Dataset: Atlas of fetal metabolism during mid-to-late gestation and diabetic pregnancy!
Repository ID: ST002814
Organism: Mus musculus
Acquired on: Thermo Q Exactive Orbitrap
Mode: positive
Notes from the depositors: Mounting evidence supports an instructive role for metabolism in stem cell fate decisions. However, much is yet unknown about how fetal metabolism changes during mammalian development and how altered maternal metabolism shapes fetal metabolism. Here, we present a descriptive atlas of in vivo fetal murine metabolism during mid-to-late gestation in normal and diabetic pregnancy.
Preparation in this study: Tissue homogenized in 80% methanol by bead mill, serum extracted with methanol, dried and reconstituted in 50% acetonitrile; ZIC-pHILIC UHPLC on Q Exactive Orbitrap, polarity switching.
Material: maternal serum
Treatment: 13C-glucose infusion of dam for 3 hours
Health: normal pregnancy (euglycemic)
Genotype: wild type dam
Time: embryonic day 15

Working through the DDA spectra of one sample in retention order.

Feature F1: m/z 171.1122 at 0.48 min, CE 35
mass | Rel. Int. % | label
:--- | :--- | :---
71.049 | 0.80 | 
72.045 | 7.46 | C3H6NO+ (C5H9NO lost)
83.086 | 3.90 | C6H11+ (C2H4N2O2 lost)
89.071 | 10.71 | C3H9N2O+ (C5H6O lost)
92.880 | 0.60 | 
97.065 | 0.83 | 
108.081 | 2.26 | C7H10N+ (CH5NO2 lost)
114.091 | 4.62 | C6H12NO+ (C2H3NO lost)
125.107 | 27.86 | C7H13N2+ (CH2O2 lost)
125.143 | 0.78 | 
126.091 | 5.73 | C7H12NO+ (CH3NO lost)
133.076 | 0.59 | 
142.086 | 5.94 | C7H12NO2+ (CH3N lost)
153.102 | 2.80 | C8H13N2O+ (H2O lost)
154.086 | 6.73 | C8H12NO2+ (NH3 lost)
171.112 | 100.00 | C8H15N2O2+ (precursor)
Call: The ion is C8H15N2O2+. Confidence 0.99.
Structure candidates for C8H14N2O2 [M+H]+, most likely first: 10% 1,5-diazecane-2,6-dione, O=C1CCCCNC(=O)CCN1; 90% other

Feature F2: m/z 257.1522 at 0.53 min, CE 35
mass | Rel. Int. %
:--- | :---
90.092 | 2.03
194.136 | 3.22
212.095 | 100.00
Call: Not annotated.

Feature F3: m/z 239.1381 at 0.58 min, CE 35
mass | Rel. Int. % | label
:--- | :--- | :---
56.050 | 5.22 | C3H6N+
110.060 | 2.55 | 
148.112 | 6.74 | C10H14N+ (C2H5NO3 lost)
149.095 | 2.35 | 
164.107 | 7.85 | C10H14NO+ (C2H5NO2 lost)
165.138 | 12.66 | C10H17N2+ (C2H2O3 lost)
166.123 | 6.96 | C10H16NO+ (C2H3NO2 lost)
176.107 | 14.97 | C11H14NO+ (CH5NO2 lost)
193.133 | 100.00 | C11H17N2O+ (CH2O2 lost)
194.084 | 3.57 | 
194.117 | 5.65 | C11H16NO2+ (CH3NO lost)
212.128 | 24.52 | C11H18NO3+ (HCN lost)
221.128 | 13.42 | C12H17N2O2+ (H2O lost)
239.139 | 38.01 | C12H19N2O3+ (precursor)
Call: The ion is C12H19N2O3+. Class: Carboxylic acids and derivatives. Confidence 0.98.
Structure candidates for C12H18N2O3 [M+H]+, most likely first: 4% O=C(O)C1C2CNCC(C2)C2CCCC(=O)N21; 4% 2-amino-6-(2-formyl-5-methylpyrrol-1-yl)hexanoic acid, Cc1ccc(C=O)n1CCCCC(N)C(=O)O (in silico); 3% O=C(O)C1CC2(CN1)CC1(CCCC1)NC2=O; 89% other

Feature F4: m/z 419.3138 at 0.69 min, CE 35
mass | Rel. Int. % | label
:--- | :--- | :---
57.071 | 18.52 | C4H9+
71.086 | 56.35 | C5H11+
85.102 | 33.74 | C6H13+
96.027 | 4.10 | 
149.023 | 100.00 | C8H5O3+
152.081 | 3.79 | 
321.834 | 4.24 | 
Call: The ion is C26H43O4+. Class: Benzene and substituted derivatives. Confidence 1.00.

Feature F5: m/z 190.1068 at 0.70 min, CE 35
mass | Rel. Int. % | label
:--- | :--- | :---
98.060 | 34.50 | C5H8NO+ (C3H8O3 lost)
116.071 | 100.00 | C5H10NO2+ (C3H6O2 lost)
149.023 | 24.71 | 
190.109 | 21.28 | C8H16NO4+ (precursor)
Call: The ion is C8H16NO4+. Confidence 1.00.

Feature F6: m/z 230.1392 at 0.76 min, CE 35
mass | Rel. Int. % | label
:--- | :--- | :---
124.087 | 7.14 | C6H10N3+
144.114 | 2.20 | 
148.086 | 7.06 | C8H10N3+ (C4H6N2 lost)
172.004 | 1.92 | 
189.113 | 3.05 | C10H13N4+ (C2H3N lost)
230.139 | 100.00 | C12H16N5+ (precursor)
Call: Ion formula probably C12H16N5+. Confidence 0.72.

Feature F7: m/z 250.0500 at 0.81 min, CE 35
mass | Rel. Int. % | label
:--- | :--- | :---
70.879 | 26.34 | 
121.061 | 33.06 | 
160.967 | 100.00 | C3H6KO3S+ (C4H11NO lost)
184.199 | 29.54 | 
250.052 | 53.22 | C7H17KNO4S+ (precursor)
Call: The ion is C7H17KNO4S+. Another ion of the same compound would help confirm this. Confidence 0.94.

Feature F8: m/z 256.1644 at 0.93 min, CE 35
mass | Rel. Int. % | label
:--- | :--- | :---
74.077 | 2.61 | 
107.016 | 2.50 | 
135.142 | 2.67 | 
165.138 | 4.09 | C10H17N2+ (C2H5NO3 lost)
166.975 | 8.48 | 
193.133 | 100.00 | C11H17N2O+ (CH5NO2 lost)
212.033 | 21.85 | 
212.128 | 8.50 | C11H18NO3+ (CH4N2 lost)
221.128 | 7.14 | C12H17N2O2+ (H2O + NH3 lost)
239.139 | 62.65 | C12H19N2O3+ (NH3 lost)
Call: Ion C12H22N3O3+, likely [M+NH4]+ of C12H18N2O3; structure open. Confidence 0.94.

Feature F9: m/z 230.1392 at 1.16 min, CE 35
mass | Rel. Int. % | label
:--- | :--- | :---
75.057 | 1.57 | 
90.015 | 1.95 | 
97.938 | 1.79 | 
124.087 | 4.70 | C6H10N3+
148.087 | 7.28 | C8H10N3+ (C4H6N2 lost)
149.082 | 2.55 | C7H9N4+ (C5H7N lost)
172.075 | 2.11 | C9H8N4+•
230.140 | 100.00 | C12H16N5+ (precursor)
Call: The ion is C12H16N5+. Confidence 0.98.

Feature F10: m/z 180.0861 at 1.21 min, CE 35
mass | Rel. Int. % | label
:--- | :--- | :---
85.029 | 69.58 | C4H5O2+ (C2H9NO3 lost)
89.060 | 100.00 | C4H9O2+ (C2H5NO3 lost)
97.106 | 62.01 | 
99.852 | 63.18 | 
Call: The ion is C6H14NO5+. Confidence 0.98.

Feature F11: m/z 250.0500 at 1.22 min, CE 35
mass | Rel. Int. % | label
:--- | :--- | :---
88.018 | 44.95 | 
134.015 | 31.10 | 
160.967 | 100.00 | C3H6KO3S+ (C4H11NO lost)
250.051 | 54.88 | C7H17KNO4S+ (precursor)
Call: The ion is C7H17KNO4S+. Another ion of the same compound would help confirm this. Confidence 0.95.

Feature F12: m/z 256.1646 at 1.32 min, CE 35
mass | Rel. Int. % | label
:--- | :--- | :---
73.955 | 2.86 | 
88.076 | 5.58 | C4H10NO+
89.060 | 5.28 | 
102.092 | 8.58 | C5H12NO+
107.880 | 2.92 | 
140.994 | 3.38 | 
143.094 | 8.21 | 
165.139 | 5.79 | C10H17N2+ (C2H5NO3 lost)
174.153 | 3.81 | 
176.107 | 4.55 | C11H14NO+ (CH8N2O2 lost)
193.133 | 100.00 | C11H17N2O+ (CH5NO2 lost)
202.107 | 4.35 | 
212.129 | 11.40 | C11H18NO3+ (CH4N2 lost)
218.044 | 3.35 | 
221.130 | 3.85 | 
239.139 | 68.80 | C12H19N2O3+ (NH3 lost)
Call: Ion C12H22N3O3+, likely [M+NH4]+ of C12H18N2O3; structure open. Confidence 0.92.
